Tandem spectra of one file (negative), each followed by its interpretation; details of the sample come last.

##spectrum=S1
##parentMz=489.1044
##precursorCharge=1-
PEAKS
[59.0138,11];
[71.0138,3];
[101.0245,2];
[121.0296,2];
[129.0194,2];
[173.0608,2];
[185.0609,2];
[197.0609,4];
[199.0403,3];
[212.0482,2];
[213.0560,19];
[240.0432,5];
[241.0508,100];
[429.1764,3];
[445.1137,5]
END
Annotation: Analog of Malonyldaidzin (O=C(O)CC(=O)OCC1OC(Oc2ccc3c(=O)c(-c4ccc(O)cc4)coc3c2)C(O)C(O)C1O); mass difference -12.0000, -C. So [M-H]- of C23H22O12. The link is tentative. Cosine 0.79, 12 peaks. Energy setting: 27.5.
Peak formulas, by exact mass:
- 121.0296 = C7H5O2-
- 185.0609 = C12H9O2-
- 197.0609 = C13H9O2-
- 213.0560 = C13H9O3-
- 241.0508 = C14H9O4-

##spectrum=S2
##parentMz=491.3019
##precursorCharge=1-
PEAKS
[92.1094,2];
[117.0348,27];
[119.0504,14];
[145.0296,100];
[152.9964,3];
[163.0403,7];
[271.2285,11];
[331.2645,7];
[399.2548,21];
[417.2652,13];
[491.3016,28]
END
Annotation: The ion is C28H43O7-. Class: Cinnamic acids and derivatives. (p = 1.00). Energy setting: 27.5.
Peak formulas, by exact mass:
- 117.0348 = C8H5O-
- 119.0504 = C8H7O-
- 145.0296 = C9H5O2-
- 163.0403 = C9H7O3-
- 271.2285 = C16H31O3-
- 331.2645 = C22H35O2- loss of C6H8O5
- 399.2548 = C25H35O4- loss of C3H8O3
- 417.2652 = C25H37O5- loss of C3H6O2
- 491.3016 = C28H43O7- (precursor)

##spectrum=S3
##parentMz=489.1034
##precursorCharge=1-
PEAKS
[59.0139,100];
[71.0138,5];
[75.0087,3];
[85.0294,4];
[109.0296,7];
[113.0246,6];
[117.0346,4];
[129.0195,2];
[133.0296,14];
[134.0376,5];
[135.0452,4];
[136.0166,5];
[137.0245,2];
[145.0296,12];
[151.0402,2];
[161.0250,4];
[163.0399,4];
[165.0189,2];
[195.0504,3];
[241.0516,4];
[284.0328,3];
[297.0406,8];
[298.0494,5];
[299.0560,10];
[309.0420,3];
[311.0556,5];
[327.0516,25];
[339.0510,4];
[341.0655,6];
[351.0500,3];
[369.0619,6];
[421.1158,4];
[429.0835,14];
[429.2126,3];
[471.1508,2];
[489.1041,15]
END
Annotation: The ion is C23H21O12-. Class: Flavonoids. (p = 1.00). Energy setting: 27.5.
Peak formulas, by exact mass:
- 59.0139 = C2H3O2-
- 71.0138 = C3H3O2-
- 109.0296 = C6H5O2-
- 113.0246 = C5H5O3-
- 133.0296 = C8H5O2-
- 135.0452 = C8H7O2-
- 145.0296 = C9H5O2-
- 161.0250 = C9H5O3-
- 297.0406 = C16H9O6- loss of C7H12O6
- 299.0560 = C16H11O6- loss of C7H10O6
- 311.0556 = C17H11O6- loss of C6H10O6
- 327.0516 = C17H11O7- loss of C6H10O5
- 339.0510 = C18H11O7- loss of C5H10O5
- 369.0619 = C19H13O8- loss of C4H8O4
- 429.0835 = C21H17O10- loss of C2H4O2
- 489.1041 = C23H21O12- (precursor)

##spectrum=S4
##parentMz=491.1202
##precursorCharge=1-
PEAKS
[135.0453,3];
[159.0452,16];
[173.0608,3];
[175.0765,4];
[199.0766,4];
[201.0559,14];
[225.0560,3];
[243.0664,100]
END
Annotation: Ion C23H23O12-, likely [M-H]- of C23H24O12; structure open. Class: Stilbenes. (p = 0.99). Energy setting: 27.5.
Peak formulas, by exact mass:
- 159.0452 = C10H7O2-
- 175.0765 = C11H11O2-
- 201.0559 = C12H9O3-
- 243.0664 = C14H11O4-

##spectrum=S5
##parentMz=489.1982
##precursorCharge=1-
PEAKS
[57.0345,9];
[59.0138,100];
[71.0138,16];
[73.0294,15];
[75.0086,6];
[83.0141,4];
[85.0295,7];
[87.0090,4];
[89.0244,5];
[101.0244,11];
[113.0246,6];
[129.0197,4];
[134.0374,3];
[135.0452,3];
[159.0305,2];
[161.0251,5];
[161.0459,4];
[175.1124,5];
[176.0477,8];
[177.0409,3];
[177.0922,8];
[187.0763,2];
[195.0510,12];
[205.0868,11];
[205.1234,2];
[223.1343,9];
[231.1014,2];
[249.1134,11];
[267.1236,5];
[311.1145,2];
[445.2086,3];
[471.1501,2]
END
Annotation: The ion is C22H33O12-. (p = 0.99). Energy setting: 27.5.
Peak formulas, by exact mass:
- 57.0345 = C3H5O-
- 59.0138 = C2H3O2-
- 71.0138 = C3H3O2-
- 73.0294 = C3H5O2-
- 75.0086 = C2H3O3-
- 85.0295 = C4H5O2-
- 87.0090 = C3H3O3-
- 89.0244 = C3H5O3-
- 101.0244 = C4H5O3-
- 113.0246 = C5H5O3-
- 161.0251 = C9H5O3-
- 175.1124 = C12H15O-
- 177.0922 = C11H13O2-
- 195.0510 = C6H11O7-
- 205.0868 = C12H13O3-
- 223.1343 = C13H19O3-
- 249.1134 = C14H17O4-
- 267.1236 = C14H19O5-

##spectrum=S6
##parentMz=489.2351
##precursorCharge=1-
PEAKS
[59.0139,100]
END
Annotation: The ion is C23H37O11-. (p = 0.92). Energy setting: 27.5.
Peak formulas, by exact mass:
- 59.0139 = C2H3O2-

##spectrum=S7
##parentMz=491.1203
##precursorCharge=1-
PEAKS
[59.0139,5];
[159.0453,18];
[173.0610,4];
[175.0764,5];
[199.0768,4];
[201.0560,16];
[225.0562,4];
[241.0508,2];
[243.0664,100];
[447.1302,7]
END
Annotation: Ion C23H23O12-, likely [M-H]- of C23H24O12; structure open. Class: Stilbenes. (p = 0.99). Energy setting: 27.5.
Peak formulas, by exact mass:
- 59.0139 = C2H3O2-
- 159.0453 = C10H7O2-
- 175.0764 = C11H11O2-
- 199.0768 = C13H11O2-
- 201.0560 = C12H9O3-
- 225.0562 = C14H9O3-
- 243.0664 = C14H11O4-
- 447.1302 = C22H23O10- loss of CO2

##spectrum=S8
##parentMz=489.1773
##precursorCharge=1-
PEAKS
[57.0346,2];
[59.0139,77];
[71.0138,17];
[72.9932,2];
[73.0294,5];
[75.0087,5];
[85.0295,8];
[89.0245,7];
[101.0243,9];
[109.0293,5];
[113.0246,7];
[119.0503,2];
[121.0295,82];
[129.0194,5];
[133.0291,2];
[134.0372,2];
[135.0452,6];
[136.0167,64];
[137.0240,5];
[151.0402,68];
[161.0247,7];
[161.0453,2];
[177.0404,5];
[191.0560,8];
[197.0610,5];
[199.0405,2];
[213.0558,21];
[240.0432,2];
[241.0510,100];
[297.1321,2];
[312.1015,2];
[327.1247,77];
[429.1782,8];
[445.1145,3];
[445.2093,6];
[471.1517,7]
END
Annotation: Ion C25H29O10-, likely [M-H]- of C25H30O10; structure open. Class: Lignan glycosides. (p = 0.97). Energy setting: 27.5.
Peak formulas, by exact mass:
- 59.0139 = C2H3O2-
- 71.0138 = C3H3O2-
- 73.0294 = C3H5O2-
- 75.0087 = C2H3O3-
- 85.0295 = C4H5O2-
- 89.0245 = C3H5O3-
- 101.0243 = C4H5O3-
- 109.0293 = C6H5O2-
- 113.0246 = C5H5O3-
- 121.0295 = C7H5O2-
- 129.0194 = C5H5O4-
- 135.0452 = C8H7O2-
- 136.0167 = C7H4O3-•
- 137.0240 = C7H5O3-
- 151.0402 = C8H7O3-
- 161.0247 = C9H5O3-
- 177.0404 = C6H9O6-
- 191.0560 = C7H11O6-
- 197.0610 = C13H9O2-
- 213.0558 = C13H9O3-
- 241.0510 = C14H9O4-
- 327.1247 = C19H19O5- loss of C6H10O5

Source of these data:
Study organism: Alsophila spinulosa
Mass spectrometer: Q Exactive
Dataset: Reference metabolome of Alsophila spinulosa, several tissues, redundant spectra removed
